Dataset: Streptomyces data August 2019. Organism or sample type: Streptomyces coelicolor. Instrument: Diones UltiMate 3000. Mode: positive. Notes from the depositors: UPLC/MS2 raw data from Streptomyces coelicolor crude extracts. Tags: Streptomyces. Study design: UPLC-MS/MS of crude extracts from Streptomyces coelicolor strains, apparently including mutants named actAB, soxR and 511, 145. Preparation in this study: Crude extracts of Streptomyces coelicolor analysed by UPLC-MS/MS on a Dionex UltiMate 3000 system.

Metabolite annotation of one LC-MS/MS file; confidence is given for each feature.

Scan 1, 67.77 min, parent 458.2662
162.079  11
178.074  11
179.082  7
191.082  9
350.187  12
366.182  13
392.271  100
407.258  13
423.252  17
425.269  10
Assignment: Not annotated.

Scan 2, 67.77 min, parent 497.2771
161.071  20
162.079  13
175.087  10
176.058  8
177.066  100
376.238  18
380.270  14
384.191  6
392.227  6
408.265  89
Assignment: Unassigned.

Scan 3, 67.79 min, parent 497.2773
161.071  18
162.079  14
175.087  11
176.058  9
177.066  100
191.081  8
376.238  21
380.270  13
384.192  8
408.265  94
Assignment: No confident match or formula.

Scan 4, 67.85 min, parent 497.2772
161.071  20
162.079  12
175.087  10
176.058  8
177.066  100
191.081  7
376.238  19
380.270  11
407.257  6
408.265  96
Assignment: Not annotated.

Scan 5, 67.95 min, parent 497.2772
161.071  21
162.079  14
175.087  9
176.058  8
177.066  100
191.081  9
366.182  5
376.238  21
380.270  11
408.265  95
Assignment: No confident match or formula.

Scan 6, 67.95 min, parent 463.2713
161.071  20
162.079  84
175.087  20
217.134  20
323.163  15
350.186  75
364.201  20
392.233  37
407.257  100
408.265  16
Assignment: Unknown.

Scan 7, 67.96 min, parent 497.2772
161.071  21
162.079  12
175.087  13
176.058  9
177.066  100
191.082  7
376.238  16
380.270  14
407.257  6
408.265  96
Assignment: Not annotated.

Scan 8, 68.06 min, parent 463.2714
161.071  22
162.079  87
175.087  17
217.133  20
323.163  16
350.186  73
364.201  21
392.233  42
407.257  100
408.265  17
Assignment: No confident match or formula.

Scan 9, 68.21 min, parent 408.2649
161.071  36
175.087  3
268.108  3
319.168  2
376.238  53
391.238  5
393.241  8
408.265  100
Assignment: Unassigned.

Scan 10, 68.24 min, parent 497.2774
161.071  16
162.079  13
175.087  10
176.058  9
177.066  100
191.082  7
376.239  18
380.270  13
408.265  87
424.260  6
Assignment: No annotation.

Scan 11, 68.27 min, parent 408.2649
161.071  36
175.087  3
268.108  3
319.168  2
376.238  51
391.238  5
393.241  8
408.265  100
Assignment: Unknown.

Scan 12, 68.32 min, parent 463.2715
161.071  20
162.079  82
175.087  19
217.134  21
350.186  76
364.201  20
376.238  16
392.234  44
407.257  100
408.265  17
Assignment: No confident match or formula.

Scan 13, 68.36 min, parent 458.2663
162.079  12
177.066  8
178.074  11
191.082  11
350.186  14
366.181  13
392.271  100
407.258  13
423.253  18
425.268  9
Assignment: Unassigned.

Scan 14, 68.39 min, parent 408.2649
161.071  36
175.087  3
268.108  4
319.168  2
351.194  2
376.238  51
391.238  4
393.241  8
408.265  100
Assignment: Unassigned.

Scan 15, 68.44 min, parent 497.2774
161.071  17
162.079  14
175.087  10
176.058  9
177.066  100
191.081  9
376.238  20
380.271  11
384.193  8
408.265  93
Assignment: Not annotated.

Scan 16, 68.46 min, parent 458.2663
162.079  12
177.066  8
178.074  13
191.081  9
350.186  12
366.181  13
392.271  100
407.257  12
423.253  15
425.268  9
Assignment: No annotation.

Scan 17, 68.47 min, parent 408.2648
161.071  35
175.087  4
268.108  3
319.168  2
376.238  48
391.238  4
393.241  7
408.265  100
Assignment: Unknown.

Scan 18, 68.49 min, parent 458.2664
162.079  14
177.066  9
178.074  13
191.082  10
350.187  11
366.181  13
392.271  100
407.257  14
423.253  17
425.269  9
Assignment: No annotation.

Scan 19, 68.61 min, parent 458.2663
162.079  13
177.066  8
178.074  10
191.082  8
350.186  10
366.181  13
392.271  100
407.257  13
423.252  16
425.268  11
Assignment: No confident match or formula.

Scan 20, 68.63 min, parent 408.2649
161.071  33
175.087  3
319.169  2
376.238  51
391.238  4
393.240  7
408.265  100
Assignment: Not annotated.

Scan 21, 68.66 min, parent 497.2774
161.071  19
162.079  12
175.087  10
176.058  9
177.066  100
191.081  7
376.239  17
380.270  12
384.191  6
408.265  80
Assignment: Not annotated.

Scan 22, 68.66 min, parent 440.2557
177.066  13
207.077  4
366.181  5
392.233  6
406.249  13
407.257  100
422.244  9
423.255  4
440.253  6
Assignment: No confident match or formula.

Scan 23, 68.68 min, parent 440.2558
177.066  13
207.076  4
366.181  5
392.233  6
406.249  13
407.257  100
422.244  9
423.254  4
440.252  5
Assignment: Unassigned.

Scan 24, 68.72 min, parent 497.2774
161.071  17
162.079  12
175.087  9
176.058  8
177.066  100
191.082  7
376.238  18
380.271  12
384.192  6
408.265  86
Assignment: Unassigned.

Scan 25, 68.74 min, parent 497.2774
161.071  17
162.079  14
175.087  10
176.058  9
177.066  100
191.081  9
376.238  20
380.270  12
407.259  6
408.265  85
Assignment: No annotation.

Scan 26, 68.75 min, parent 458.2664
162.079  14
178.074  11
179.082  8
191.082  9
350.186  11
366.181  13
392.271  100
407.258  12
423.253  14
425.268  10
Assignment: No annotation.

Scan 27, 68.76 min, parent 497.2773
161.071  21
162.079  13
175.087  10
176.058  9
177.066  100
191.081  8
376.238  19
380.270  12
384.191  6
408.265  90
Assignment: Unknown.

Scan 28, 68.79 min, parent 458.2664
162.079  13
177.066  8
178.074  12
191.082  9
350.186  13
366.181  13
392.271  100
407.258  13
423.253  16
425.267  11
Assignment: Unassigned.

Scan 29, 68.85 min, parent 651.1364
499.103  27
509.087  53
513.082  53
527.099  58
531.092  63
537.084  30 [C23H13F3N8O3P+ (loss of C2H10O5)]
555.092  84
573.104  100 [C23H17F3N8O5P+ (loss of C2H6O3)]
591.111  54 [C23H20F2N7O8P+•]
633.123  37 [C25H21F3N8O7P+ (loss of H2O)]
Assignment: Best formula C25H22F3N8O8P as [M+H]+; not identified further.

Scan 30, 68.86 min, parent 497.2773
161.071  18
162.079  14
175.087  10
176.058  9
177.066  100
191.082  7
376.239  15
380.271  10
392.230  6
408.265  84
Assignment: Not annotated.

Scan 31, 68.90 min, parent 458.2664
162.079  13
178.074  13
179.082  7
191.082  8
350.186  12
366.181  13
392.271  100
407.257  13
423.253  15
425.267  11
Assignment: No confident match or formula.

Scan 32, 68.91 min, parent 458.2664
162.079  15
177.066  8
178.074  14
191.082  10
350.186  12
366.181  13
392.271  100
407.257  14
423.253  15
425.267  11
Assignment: Unassigned.

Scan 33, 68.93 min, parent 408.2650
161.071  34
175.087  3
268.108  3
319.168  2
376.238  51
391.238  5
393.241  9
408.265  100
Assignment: No confident match or formula.

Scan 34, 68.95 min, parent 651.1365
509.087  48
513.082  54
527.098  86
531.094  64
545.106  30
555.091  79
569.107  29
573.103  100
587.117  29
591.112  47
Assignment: Unknown.

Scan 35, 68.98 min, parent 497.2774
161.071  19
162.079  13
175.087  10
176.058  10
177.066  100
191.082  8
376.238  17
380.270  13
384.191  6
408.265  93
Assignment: Unassigned.

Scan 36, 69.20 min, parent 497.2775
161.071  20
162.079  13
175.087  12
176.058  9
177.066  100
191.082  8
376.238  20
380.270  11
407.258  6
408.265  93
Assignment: Unassigned.

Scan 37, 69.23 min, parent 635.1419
483.108  21
493.092  46
507.108  58
511.102  53
529.114  24
535.105  22 [C30H14F3N4O3+ (loss of C2H4N4O)]
539.097  66
553.113  100
557.107  71
571.124  31
Assignment: C32H18F3N8O4+ fits the precursor and fragments; [M+H]+ of C32H17F3N8O4. Structure not assigned.

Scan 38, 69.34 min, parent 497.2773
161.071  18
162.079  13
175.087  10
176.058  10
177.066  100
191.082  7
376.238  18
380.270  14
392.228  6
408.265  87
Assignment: Unassigned.
